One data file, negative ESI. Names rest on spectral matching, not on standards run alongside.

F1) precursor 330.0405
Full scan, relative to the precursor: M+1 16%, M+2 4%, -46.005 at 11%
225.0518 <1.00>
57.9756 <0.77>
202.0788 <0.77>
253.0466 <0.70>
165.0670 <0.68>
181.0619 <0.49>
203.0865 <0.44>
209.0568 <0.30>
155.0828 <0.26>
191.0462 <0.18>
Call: Ion formula C11H12N3O7S-; adduct and structure open. Retention 273 s. Collision energy 30.
Peaks:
253.0466 C10H9N2O6- (CH3NOS lost)
225.0518 C9H9N2O5-
209.0568 C9H9N2O4-
191.0462 C9H7N2O3-
181.0619 C8H9N2O3-
165.0670 C8H9N2O2-
57.9756 CNS-

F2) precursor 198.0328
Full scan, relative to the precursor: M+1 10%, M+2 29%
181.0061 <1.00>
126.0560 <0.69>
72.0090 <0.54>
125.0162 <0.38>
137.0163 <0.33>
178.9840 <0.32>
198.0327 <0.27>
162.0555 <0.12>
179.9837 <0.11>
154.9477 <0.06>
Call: C9H9ClNO2-; most likely C9H10ClNO2 as [M-H]-. No structure assigned. Class: Carboxylic acids and derivatives. Retention 273 s. Collision energy 30.
Peaks:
198.0327 C9H9ClNO2- (precursor)
181.0061 C9H6ClO2- (NH3 lost)
162.0555 C9H8NO2- (HCl lost)
137.0163 C8H6Cl- (CH3NO2 lost)
126.0560 C6H8NO2- (C3HCl lost)
125.0162 C7H6Cl- (C2H3NO2 lost)
72.0090 C2H2NO2-
Candidates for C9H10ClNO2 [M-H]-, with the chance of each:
2-Chloro-phenylalanine, NC(Cc1ccccc1Cl)C(=O)O, p=59%
3-chloro-phenylalanine, NC(Cc1cccc(Cl)c1)C(=O)O, p=4%
not listed, p=37%

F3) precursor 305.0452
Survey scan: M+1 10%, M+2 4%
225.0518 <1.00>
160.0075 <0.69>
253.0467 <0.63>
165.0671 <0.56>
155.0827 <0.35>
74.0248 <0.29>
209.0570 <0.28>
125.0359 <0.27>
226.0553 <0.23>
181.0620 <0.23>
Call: Ion formula probably C10H13N2O7S-. Retention 273 s. Collision energy 30.
Peaks:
253.0467 C10H9N2O6- (H4OS lost)
225.0518 C9H9N2O5- (CH4O2S lost)
209.0570 C9H9N2O4- (CH4O3S lost)
181.0620 C8H9N2O3-
165.0671 C8H9N2O2-
160.0075 C5H6NO3S-
155.0827 C7H11N2O2-
125.0359 C5H5N2O2-
74.0248 C2H4NO2-

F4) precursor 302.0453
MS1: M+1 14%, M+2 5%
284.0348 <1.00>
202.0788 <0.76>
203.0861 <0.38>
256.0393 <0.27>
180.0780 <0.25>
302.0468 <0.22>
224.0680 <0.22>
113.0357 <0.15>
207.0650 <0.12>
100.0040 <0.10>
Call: Ion formula C10H12N3O6S-; adduct and structure open. Class: Carboxylic acids and derivatives. Retention 274 s. Collision energy 30.
Peaks:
302.0468 C10H12N3O6S- (precursor)
284.0348 C10H10N3O5S- (H2O lost)
256.0393 C9H10N3O4S- (CH2O2 lost)
224.0680 C9H10N3O4- (CH2O2S lost)
207.0650 C9H9N3O3-•
180.0780 C8H10N3O2-
113.0357 C4H5N2O2-
100.0040 C3H2NO3-

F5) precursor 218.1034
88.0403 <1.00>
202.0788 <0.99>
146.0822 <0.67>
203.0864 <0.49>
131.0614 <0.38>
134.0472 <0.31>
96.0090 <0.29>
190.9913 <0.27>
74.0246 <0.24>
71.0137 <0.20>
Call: C9H16NO5-; most likely C9H17NO5 as [M-H]-. No structure assigned. Retention 275 s. Collision energy 30.
Peaks:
146.0822 C6H12NO3- (C3H4O2 lost)
96.0090 C4H2NO2-
88.0403 C3H6NO2-
74.0246 C2H4NO2-
71.0137 C3H3O2-
Candidates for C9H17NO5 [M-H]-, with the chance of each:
pantothenic acid, CC(C)(CO)C(O)C(=O)NCCC(=O)O, p=16%
not listed, p=84%

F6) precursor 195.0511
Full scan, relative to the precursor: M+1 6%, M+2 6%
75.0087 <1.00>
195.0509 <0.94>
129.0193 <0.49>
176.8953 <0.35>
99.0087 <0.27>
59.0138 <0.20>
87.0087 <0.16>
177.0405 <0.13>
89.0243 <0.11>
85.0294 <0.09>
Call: C6H12O7, [M-H]-: Gluconic acid or an isomer (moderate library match). O=C(O)C(O)C(O)C(O)C(O)CO. (Organooxygen compounds). Retention 277 s. Collision energy 30.
Peaks:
195.0509 C6H11O7- (precursor)
177.0405 C6H9O6- (H2O lost)
129.0193 C5H5O4- (CH6O3 lost)
99.0087 C4H3O3- (C2H8O4 lost)
89.0243 C3H5O3-
87.0087 C3H3O3-
85.0294 C4H5O2-
75.0087 C2H3O3-
59.0138 C2H3O2-

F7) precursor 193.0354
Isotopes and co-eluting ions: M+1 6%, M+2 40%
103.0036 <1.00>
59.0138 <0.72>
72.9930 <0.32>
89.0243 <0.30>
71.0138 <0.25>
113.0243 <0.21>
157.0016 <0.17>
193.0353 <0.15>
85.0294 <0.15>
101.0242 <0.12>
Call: Ion formula C6H9O7-; adduct and structure open. Class: Organooxygen compounds. Retention 277 s. Collision energy 30.
Peaks:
193.0353 C6H9O7- (precursor)
113.0243 C5H5O3- (CH4O4 lost)
103.0036 C3H3O4- (C3H6O3 lost)
101.0242 C4H5O3- (C2H4O4 lost)
89.0243 C3H5O3-
85.0294 C4H5O2-
72.9930 C2HO3-
71.0138 C3H3O2-
59.0138 C2H3O2-

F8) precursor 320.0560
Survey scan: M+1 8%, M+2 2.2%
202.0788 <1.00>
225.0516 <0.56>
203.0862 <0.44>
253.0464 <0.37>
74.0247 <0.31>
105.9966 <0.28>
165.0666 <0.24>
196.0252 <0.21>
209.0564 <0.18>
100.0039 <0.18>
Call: Ion formula C10H14N3O7S-; adduct and structure open. Class: Carboxylic acids and derivatives. Retention 278 s. Collision energy 30.
Peaks:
253.0464 C10H9N2O6- (H5NOS lost)
225.0516 C9H9N2O5- (CH5NO2S lost)
209.0564 C9H9N2O4-
196.0252 C8H6NO5-
165.0666 C8H9N2O2-
105.9966 C2H4NO2S-
100.0039 C3H2NO3-
74.0247 C2H4NO2-

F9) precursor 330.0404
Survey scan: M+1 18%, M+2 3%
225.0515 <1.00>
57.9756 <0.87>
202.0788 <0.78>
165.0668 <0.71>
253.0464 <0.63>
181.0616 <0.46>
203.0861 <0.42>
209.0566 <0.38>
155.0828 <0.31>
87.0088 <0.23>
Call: C11H12N3O7S-; most likely C11H13N3O7S as [M-H]-. No structure assigned. Retention 278 s. Collision energy 30.
Peaks:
253.0464 C10H9N2O6- (CH3NOS lost)
225.0515 C9H9N2O5-
209.0566 C9H9N2O4-
181.0616 C8H9N2O3-
165.0668 C8H9N2O2-
87.0088 C3H3O3-
57.9756 CNS-

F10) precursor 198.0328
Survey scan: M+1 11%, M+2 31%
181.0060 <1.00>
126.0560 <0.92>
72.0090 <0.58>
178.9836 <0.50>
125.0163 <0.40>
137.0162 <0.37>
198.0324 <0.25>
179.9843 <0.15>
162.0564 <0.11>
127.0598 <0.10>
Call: C9H9ClNO2-; most likely C9H10ClNO2 as [M-H]-. No structure assigned. Class: Carboxylic acids and derivatives. Retention 278 s. Collision energy 30.
Peaks:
198.0324 C9H9ClNO2- (precursor)
181.0060 C9H6ClO2- (NH3 lost)
162.0564 C9H8NO2- (HCl lost)
137.0162 C8H6Cl- (CH3NO2 lost)
126.0560 C6H8NO2- (C3HCl lost)
125.0163 C7H6Cl- (C2H3NO2 lost)
72.0090 C2H2NO2-
Candidates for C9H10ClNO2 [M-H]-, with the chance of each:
2-Chloro-phenylalanine, NC(Cc1ccccc1Cl)C(=O)O, p=59%
3-chloro-phenylalanine, NC(Cc1cccc(Cl)c1)C(=O)O, p=4%
not listed, p=37%

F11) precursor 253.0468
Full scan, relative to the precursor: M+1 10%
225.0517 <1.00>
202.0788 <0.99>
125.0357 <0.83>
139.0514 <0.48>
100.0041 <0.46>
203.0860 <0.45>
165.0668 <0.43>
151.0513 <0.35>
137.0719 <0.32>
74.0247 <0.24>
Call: C10H9N2O6-; most likely C10H10N2O6 as [M-H]-. No structure assigned. Class: Carboxylic acids and derivatives. Retention 279 s. Collision energy 30.
Peaks:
225.0517 C9H9N2O5- (CO lost)
165.0668 C8H9N2O2- (C2O4 lost)
151.0513 C7H7N2O2-
139.0514 C6H7N2O2-
137.0719 C7H9N2O-
125.0357 C5H5N2O2-
100.0041 C3H2NO3-
74.0247 C2H4NO2-

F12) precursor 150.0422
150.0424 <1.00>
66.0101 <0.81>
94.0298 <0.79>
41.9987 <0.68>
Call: C5H4N5O-; most likely C5H5N5O as [M-H]-. No structure assigned. Retention 280 s. Collision energy 30.
Peaks:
150.0424 C5H4N5O- (precursor)
41.9987 CNO-
Candidates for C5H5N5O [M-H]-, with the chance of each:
guanine, Nc1nc(O)c2[nH]cnc2n1, p=48%
not listed, p=52%

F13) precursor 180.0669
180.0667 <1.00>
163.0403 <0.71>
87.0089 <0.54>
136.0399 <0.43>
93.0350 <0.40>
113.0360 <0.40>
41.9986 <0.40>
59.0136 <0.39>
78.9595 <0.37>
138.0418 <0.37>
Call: C9H10NO3-; most likely C9H11NO3 as [M-H]-. No structure assigned. Retention 281 s. Collision energy 30.
Peaks:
180.0667 C9H10NO3- (precursor)
163.0403 C9H7O3- (NH3 lost)
136.0399 C7H6NO2- (C2H4O lost)
93.0350 C6H5O- (C3H5NO2 lost)
87.0089 C3H3O3- (C6H7N lost)
59.0136 C2H3O2-
41.9986 CNO-
Candidates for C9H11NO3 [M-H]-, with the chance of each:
o-Tyrosine, NC(Cc1ccccc1O)C(=O)O, p=28%
Tyrosine, NC(Cc1ccc(O)cc1)C(=O)O, p=5%
not listed, p=67%

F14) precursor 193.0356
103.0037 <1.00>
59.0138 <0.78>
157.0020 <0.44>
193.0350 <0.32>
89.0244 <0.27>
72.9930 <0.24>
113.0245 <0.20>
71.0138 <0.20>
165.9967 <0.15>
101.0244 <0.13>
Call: Ion formula C6H9O7-; adduct and structure open. Retention 282 s. Collision energy 30.
Peaks:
193.0350 C6H9O7- (precursor)
113.0245 C5H5O3- (CH4O4 lost)
103.0037 C3H3O4- (C3H6O3 lost)
101.0244 C4H5O3- (C2H4O4 lost)
89.0244 C3H5O3-
72.9930 C2HO3-
71.0138 C3H3O2-
59.0138 C2H3O2-

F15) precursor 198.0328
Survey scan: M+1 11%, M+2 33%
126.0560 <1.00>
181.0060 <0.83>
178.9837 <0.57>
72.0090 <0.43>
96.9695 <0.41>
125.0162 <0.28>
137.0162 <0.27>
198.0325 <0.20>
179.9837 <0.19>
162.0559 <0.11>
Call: C9H9ClNO2-; most likely C9H10ClNO2 as [M-H]-. No structure assigned. Class: Carboxylic acids and derivatives. Retention 284 s. Collision energy 30.
Peaks:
198.0325 C9H9ClNO2- (precursor)
181.0060 C9H6ClO2- (NH3 lost)
162.0559 C9H8NO2- (HCl lost)
137.0162 C8H6Cl- (CH3NO2 lost)
126.0560 C6H8NO2- (C3HCl lost)
125.0162 C7H6Cl- (C2H3NO2 lost)
72.0090 C2H2NO2-
Candidates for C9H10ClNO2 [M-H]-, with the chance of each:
2-Chloro-phenylalanine, NC(Cc1ccccc1Cl)C(=O)O, p=58%
3-chloro-phenylalanine, NC(Cc1cccc(Cl)c1)C(=O)O, p=4%
not listed, p=38%

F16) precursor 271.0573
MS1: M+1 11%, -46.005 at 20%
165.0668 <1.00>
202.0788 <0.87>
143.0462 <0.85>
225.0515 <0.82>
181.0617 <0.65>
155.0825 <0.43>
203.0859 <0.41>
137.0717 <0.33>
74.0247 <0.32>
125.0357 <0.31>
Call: Ion formula C10H11N2O7-; adduct and structure open. Class: Carboxylic acids and derivatives. Retention 285 s. Collision energy 30.
Peaks:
225.0515 C9H9N2O5- (CH2O2 lost)
181.0617 C8H9N2O3- (C2H2O4 lost)
165.0668 C8H9N2O2-
155.0825 C7H11N2O2-
143.0462 C5H7N2O3-
137.0717 C7H9N2O-
125.0357 C5H5N2O2-
74.0247 C2H4NO2-

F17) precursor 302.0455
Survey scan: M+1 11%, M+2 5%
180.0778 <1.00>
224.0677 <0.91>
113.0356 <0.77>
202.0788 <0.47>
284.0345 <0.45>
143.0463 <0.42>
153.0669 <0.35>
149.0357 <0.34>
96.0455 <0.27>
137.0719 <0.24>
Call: Ion formula C10H12N3O6S-; adduct and structure open. Class: Carboxylic acids and derivatives. Retention 285 s. Collision energy 30.
Peaks:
284.0345 C10H10N3O5S- (H2O lost)
224.0677 C9H10N3O4- (CH2O2S lost)
180.0778 C8H10N3O2-
153.0669 C7H9N2O2-
149.0357 C7H5N2O2-
143.0463 C5H7N2O3-
137.0719 C7H9N2O-
113.0356 C4H5N2O2-
96.0455 C5H6NO-

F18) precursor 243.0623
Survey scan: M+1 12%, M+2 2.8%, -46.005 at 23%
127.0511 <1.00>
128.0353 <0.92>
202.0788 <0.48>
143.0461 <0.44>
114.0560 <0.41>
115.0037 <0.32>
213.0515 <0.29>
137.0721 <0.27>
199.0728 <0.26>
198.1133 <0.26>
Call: Ion formula C9H11N2O6-; adduct and structure open. Retention 287 s. Collision energy 30.
Peaks:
213.0515 C8H9N2O5- (CH2O lost)
199.0728 C8H11N2O4- (CO2 lost)
143.0461 C5H7N2O3-
137.0721 C7H9N2O-
128.0353 C5H6NO3-
127.0511 C5H7N2O2-
115.0037 C4H3O4-
114.0560 C5H8NO2-

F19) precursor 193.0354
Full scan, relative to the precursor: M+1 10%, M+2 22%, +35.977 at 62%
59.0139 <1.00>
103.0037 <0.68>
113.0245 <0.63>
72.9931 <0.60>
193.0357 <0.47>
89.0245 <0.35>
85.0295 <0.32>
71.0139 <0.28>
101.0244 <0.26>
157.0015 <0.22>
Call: Ion formula C6H9O7-; adduct and structure open. Class: Organooxygen compounds. Retention 287 s. Collision energy 30.
Peaks:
193.0357 C6H9O7- (precursor)
113.0245 C5H5O3- (CH4O4 lost)
103.0037 C3H3O4- (C3H6O3 lost)
101.0244 C4H5O3- (C2H4O4 lost)
89.0245 C3H5O3-
85.0295 C4H5O2-
72.9931 C2HO3-
71.0139 C3H3O2-
59.0139 C2H3O2-

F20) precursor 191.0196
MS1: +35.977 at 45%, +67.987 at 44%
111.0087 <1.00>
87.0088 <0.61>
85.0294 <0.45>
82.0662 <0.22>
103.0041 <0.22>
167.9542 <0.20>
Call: Ion formula C6H7O7-; adduct and structure open. Class: Carboxylic acids and derivatives. Retention 288 s. Collision energy 30.
Peaks:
111.0087 C5H3O3- (CH4O4 lost)
103.0041 C3H3O4- (C3H4O3 lost)
87.0088 C3H3O3-
85.0294 C4H5O2-

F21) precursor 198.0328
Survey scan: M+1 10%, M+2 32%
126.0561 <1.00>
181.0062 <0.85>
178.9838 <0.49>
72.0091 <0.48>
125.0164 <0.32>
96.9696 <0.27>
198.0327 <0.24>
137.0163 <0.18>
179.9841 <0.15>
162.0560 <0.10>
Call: C9H9ClNO2-; most likely C9H10ClNO2 as [M-H]-. No structure assigned. Class: Carboxylic acids and derivatives. Retention 289 s. Collision energy 30.
Peaks:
198.0327 C9H9ClNO2- (precursor)
181.0062 C9H6ClO2- (NH3 lost)
162.0560 C9H8NO2- (HCl lost)
137.0163 C8H6Cl- (CH3NO2 lost)
126.0561 C6H8NO2- (C3HCl lost)
125.0164 C7H6Cl- (C2H3NO2 lost)
72.0091 C2H2NO2-
Candidates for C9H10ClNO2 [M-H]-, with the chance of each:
2-Chloro-phenylalanine, NC(Cc1ccccc1Cl)C(=O)O, p=58%
3-chloro-phenylalanine, NC(Cc1cccc(Cl)c1)C(=O)O, p=4%
not listed, p=38%

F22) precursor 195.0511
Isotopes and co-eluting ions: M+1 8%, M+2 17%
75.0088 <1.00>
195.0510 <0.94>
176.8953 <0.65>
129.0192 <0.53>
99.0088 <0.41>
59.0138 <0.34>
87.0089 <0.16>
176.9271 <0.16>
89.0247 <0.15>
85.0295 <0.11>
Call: Formula C6H12O7, ion [M-H]-. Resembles Gluconic acid (O=C(O)C(O)C(O)C(O)C(O)CO) but not peak for peak; possibly an isomer. No standard was run, so an isomer is possible. Compound class: Organooxygen compounds. Retention 293 s. Collision energy 30.
Peaks:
195.0510 C6H11O7- (precursor)
129.0192 C5H5O4- (CH6O3 lost)
99.0088 C4H3O3- (C2H8O4 lost)
89.0247 C3H5O3-
87.0089 C3H3O3-
85.0295 C4H5O2-
75.0088 C2H3O3-
59.0138 C2H3O2-

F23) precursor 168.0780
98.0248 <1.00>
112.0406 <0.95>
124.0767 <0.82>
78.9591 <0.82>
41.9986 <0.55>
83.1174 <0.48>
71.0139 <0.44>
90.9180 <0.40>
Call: C7H10N3O2-; most likely C7H11N3O2 as [M-H]-. No structure assigned. Retention 293 s. Collision energy 30.
Peaks:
112.0406 C5H6NO2- (C2H4N2 lost)
98.0248 C4H4NO2- (C3H6N2 lost)
71.0139 C3H3O2- (C4H7N3 lost)
41.9986 CNO-
Candidates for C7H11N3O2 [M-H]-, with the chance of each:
Ipronidazole, CC(C)c1ncc([N+](=O)[O-])n1C, p=12%
not listed, p=88%

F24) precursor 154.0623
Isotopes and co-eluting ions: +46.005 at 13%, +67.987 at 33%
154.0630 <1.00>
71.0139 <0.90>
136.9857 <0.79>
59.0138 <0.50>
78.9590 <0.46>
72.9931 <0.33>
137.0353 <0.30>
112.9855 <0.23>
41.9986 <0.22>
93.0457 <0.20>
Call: Ion formula C6H8N3O2-; adduct and structure open. Retention 293 s. Collision energy 30.
Peaks:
154.0630 C6H8N3O2- (precursor)
137.0353 C6H5N2O2- (NH3 lost)
93.0457 C5H5N2- (CH3NO2 lost)
71.0139 C3H3O2- (C3H5N3 lost)
59.0138 C2H3O2- (C4H5N3 lost)
41.9986 CNO-

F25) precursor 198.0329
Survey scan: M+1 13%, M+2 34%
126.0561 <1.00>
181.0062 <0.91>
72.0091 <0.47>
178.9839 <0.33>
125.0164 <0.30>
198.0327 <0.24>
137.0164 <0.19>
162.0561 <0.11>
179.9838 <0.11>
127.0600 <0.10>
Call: C9H9ClNO2-; most likely C9H10ClNO2 as [M-H]-. No structure assigned. Class: Carboxylic acids and derivatives. Retention 294 s. Collision energy 30.
Peaks:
198.0327 C9H9ClNO2- (precursor)
181.0062 C9H6ClO2- (NH3 lost)
162.0561 C9H8NO2- (HCl lost)
137.0164 C8H6Cl- (CH3NO2 lost)
126.0561 C6H8NO2- (C3HCl lost)
125.0164 C7H6Cl- (C2H3NO2 lost)
72.0091 C2H2NO2-
Candidates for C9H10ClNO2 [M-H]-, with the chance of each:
2-Chloro-phenylalanine, NC(Cc1ccccc1Cl)C(=O)O, p=59%
3-chloro-phenylalanine, NC(Cc1cccc(Cl)c1)C(=O)O, p=4%
not listed, p=37%

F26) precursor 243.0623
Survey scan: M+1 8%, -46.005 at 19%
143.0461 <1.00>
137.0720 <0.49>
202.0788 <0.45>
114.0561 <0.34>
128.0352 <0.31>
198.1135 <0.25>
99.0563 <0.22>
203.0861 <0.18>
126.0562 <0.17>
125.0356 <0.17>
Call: Ion formula C9H11N2O6-; adduct and structure open. Class: Carboxylic acids and derivatives. Retention 297 s. Collision energy 30.
Peaks:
143.0461 C5H7N2O3-
137.0720 C7H9N2O-
128.0352 C5H6NO3-
126.0562 C6H8NO2-
125.0356 C5H5N2O2-
114.0561 C5H8NO2-
99.0563 C4H7N2O-

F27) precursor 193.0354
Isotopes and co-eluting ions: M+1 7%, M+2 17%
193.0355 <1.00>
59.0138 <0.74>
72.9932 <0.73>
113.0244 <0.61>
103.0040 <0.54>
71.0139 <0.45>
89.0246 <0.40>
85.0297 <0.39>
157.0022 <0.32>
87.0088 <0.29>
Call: Ion formula C6H9O7-; adduct and structure open. Class: Organooxygen compounds. Retention 298 s. Collision energy 30.
Peaks:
193.0355 C6H9O7- (precursor)
113.0244 C5H5O3- (CH4O4 lost)
103.0040 C3H3O4- (C3H6O3 lost)
89.0246 C3H5O3-
87.0088 C3H3O3-
85.0297 C4H5O2-
72.9932 C2HO3-
71.0139 C3H3O2-
59.0138 C2H3O2-

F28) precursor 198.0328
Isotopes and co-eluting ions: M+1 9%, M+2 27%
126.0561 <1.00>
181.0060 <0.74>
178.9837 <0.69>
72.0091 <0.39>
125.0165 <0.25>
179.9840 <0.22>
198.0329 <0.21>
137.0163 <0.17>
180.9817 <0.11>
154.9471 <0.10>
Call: C9H9ClNO2-; most likely C9H10ClNO2 as [M-H]-. No structure assigned. Class: Carboxylic acids and derivatives. Retention 299 s. Collision energy 30.
Peaks:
198.0329 C9H9ClNO2- (precursor)
181.0060 C9H6ClO2- (NH3 lost)
137.0163 C8H6Cl- (CH3NO2 lost)
126.0561 C6H8NO2- (C3HCl lost)
125.0165 C7H6Cl- (C2H3NO2 lost)
72.0091 C2H2NO2-
Candidates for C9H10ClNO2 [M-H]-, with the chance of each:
2-Chloro-phenylalanine, NC(Cc1ccccc1Cl)C(=O)O, p=59%
3-chloro-phenylalanine, NC(Cc1cccc(Cl)c1)C(=O)O, p=4%
not listed, p=37%

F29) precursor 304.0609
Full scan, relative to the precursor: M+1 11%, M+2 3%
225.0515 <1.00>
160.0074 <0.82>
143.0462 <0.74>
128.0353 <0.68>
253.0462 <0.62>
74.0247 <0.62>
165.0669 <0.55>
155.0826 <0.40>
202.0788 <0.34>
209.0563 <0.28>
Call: C10H14N3O6S-; most likely C10H15N3O6S as [M-H]-. No structure assigned. Class: Carboxylic acids and derivatives. Retention 299 s. Collision energy 30.
Peaks:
253.0462 C10H9N2O6- (H5NS lost)
225.0515 C9H9N2O5- (CH5NOS lost)
209.0563 C9H9N2O4- (CH5NO2S lost)
165.0669 C8H9N2O2-
160.0074 C5H6NO3S-
155.0826 C7H11N2O2-
143.0462 C5H7N2O3-
128.0353 C5H6NO3-
74.0247 C2H4NO2-

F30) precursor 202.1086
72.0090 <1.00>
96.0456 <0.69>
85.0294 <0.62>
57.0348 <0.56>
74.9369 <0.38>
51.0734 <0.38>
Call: Ion formula C9H16NO4-; adduct and structure open. Retention 300 s. Collision energy 30.
Peaks:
96.0456 C5H6NO-
85.0294 C4H5O2-
72.0090 C2H2NO2-
57.0348 C3H5O-

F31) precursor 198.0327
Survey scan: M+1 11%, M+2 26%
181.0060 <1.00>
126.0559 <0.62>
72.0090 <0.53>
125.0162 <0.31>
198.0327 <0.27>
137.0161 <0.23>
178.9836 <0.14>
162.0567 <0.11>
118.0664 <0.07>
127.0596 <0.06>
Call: C9H9ClNO2-; most likely C9H10ClNO2 as [M-H]-. No structure assigned. Class: Carboxylic acids and derivatives. Retention 305 s. Collision energy 30.
Peaks:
198.0327 C9H9ClNO2- (precursor)
181.0060 C9H6ClO2- (NH3 lost)
162.0567 C9H8NO2- (HCl lost)
137.0161 C8H6Cl- (CH3NO2 lost)
126.0559 C6H8NO2- (C3HCl lost)
125.0162 C7H6Cl- (C2H3NO2 lost)
118.0664 C8H8N- (CHClO2 lost)
72.0090 C2H2NO2-
Candidates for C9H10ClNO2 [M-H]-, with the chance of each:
2-Chloro-phenylalanine, NC(Cc1ccccc1Cl)C(=O)O, p=59%
3-chloro-phenylalanine, NC(Cc1cccc(Cl)c1)C(=O)O, p=4%
not listed, p=37%

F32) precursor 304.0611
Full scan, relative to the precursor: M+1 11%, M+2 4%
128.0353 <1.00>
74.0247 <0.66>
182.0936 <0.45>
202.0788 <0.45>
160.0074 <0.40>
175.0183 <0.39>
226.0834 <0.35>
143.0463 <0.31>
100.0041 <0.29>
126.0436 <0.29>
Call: C10H14N3O6S-; most likely C10H15N3O6S as [M-H]-. No structure assigned. Class: Carboxylic acids and derivatives. Retention 305 s. Collision energy 30.
Peaks:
226.0834 C9H12N3O4- (CH2O2S lost)
182.0936 C8H12N3O2-
175.0183 C5H7N2O3S-
160.0074 C5H6NO3S-
143.0463 C5H7N2O3-
128.0353 C5H6NO3-
126.0436 C5H6N2O2-•
100.0041 C3H2NO3-
74.0247 C2H4NO2-

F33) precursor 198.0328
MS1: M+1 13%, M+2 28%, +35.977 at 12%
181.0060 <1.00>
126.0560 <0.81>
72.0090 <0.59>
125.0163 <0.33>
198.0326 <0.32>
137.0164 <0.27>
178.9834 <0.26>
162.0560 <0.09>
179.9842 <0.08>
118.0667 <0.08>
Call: C9H9ClNO2-; most likely C9H10ClNO2 as [M-H]-. No structure assigned. Class: Carboxylic acids and derivatives. Retention 310 s. Collision energy 30.
Peaks:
198.0326 C9H9ClNO2- (precursor)
181.0060 C9H6ClO2- (NH3 lost)
162.0560 C9H8NO2- (HCl lost)
137.0164 C8H6Cl- (CH3NO2 lost)
126.0560 C6H8NO2- (C3HCl lost)
125.0163 C7H6Cl- (C2H3NO2 lost)
118.0667 C8H8N- (CHClO2 lost)
72.0090 C2H2NO2-
Candidates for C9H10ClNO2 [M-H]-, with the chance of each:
2-Chloro-phenylalanine, NC(Cc1ccccc1Cl)C(=O)O, p=59%
3-chloro-phenylalanine, NC(Cc1cccc(Cl)c1)C(=O)O, p=4%
not listed, p=37%

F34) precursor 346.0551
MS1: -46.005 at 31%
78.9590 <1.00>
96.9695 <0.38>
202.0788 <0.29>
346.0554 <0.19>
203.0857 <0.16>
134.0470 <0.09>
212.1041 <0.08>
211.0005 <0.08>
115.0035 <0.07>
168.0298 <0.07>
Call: C10H14N5O7P, [M-H]-: adenosine 5'-monophosphate or an isomer (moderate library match). Nc1ncnc2c1ncn2C1OC(COP(=O)(O)O)C(O)C1O Alternative with the same formula: 3'-AMP (Nc1ncnc2c1ncn2C1OC(CO)C(OP(=O)(O)O)C1O). Compound class: Nucleosides, nucleotides, and analogues > Purine nucleotides. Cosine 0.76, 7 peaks. Retention 312 s. Collision energy 30.
Peaks:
346.0554 C10H13N5O7P- (precursor)
134.0470 C5H4N5-
96.9695 H2O4P-
78.9590 O3P-

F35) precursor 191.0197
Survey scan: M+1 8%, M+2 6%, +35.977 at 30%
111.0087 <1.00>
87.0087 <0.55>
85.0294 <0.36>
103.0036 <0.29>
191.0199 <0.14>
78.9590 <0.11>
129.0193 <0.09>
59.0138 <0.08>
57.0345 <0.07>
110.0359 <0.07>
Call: C6H8O7, [M-H]-: Citric acid or an isomer (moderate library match). O=C(O)CC(O)(CC(=O)O)C(=O)O. (Carboxylic acids and derivatives). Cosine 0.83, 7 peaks. Retention 313 s. Collision energy 30.
Peaks:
191.0199 C6H7O7- (precursor)
129.0193 C5H5O4- (CH2O3 lost)
111.0087 C5H3O3- (CH4O4 lost)
87.0087 C3H3O3-
85.0294 C4H5O2-
57.0345 C3H5O-

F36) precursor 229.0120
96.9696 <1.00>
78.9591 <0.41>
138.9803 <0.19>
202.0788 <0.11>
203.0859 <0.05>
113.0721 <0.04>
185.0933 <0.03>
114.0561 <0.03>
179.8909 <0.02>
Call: Ion formula C5H10O8P-; adduct and structure open. Retention 318 s. Collision energy 30.
Peaks:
138.9803 C2H4O5P- (C3H6O3 lost)
96.9696 H2O4P-
78.9591 O3P-

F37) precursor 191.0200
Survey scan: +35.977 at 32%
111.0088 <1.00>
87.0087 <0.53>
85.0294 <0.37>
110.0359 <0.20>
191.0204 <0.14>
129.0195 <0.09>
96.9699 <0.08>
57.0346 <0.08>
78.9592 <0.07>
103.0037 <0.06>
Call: Neutral formula C6H8O7 ([M-H]-); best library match Citric acid, SMILES O=C(O)CC(O)(CC(=O)O)C(=O)O. Class: Carboxylic acids and derivatives. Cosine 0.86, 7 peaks. Retention 319 s. Collision energy 30.
Peaks:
191.0204 C6H7O7- (precursor)
129.0195 C5H5O4- (CH2O3 lost)
111.0088 C5H3O3- (CH4O4 lost)
87.0087 C3H3O3-
85.0294 C4H5O2-
57.0346 C3H5O-

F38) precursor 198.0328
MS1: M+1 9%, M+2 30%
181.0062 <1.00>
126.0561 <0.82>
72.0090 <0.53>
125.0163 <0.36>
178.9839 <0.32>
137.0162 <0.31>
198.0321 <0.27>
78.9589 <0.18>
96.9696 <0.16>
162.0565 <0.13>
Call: C9H9ClNO2-; most likely C9H10ClNO2 as [M-H]-. No structure assigned. Class: Carboxylic acids and derivatives. Retention 321 s. Collision energy 30.
Peaks:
198.0321 C9H9ClNO2- (precursor)
181.0062 C9H6ClO2- (NH3 lost)
162.0565 C9H8NO2- (HCl lost)
137.0162 C8H6Cl- (CH3NO2 lost)
126.0561 C6H8NO2- (C3HCl lost)
125.0163 C7H6Cl- (C2H3NO2 lost)
78.9589 CClO2-
72.0090 C2H2NO2-
Candidates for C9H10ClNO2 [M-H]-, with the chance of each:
2-Chloro-phenylalanine, NC(Cc1ccccc1Cl)C(=O)O, p=59%
3-chloro-phenylalanine, NC(Cc1cccc(Cl)c1)C(=O)O, p=4%
not listed, p=37%

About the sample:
Acquired on: Thermo Orbitrap Exploris 120
Preparation in this study: Cells scraped in cold 80% methanol, sonicated, dried under nitrogen, reconstituted; HILIC (BEH Amide) negative-mode Orbitrap Exploris 120, m/z 70-1050, MS2 HCD; pooled QC injected every 10 runs.
Run details: run type: pooled QC; chromatography: HILIC; ACQUITY UPLC BEH Amide (150 x 2.1 mm, 1.7 μm); material: Tumor cells
Data set: Comparative Untargeted Metabolomics of TIGAR-Knockout and Control HT29 CL.16E Cells
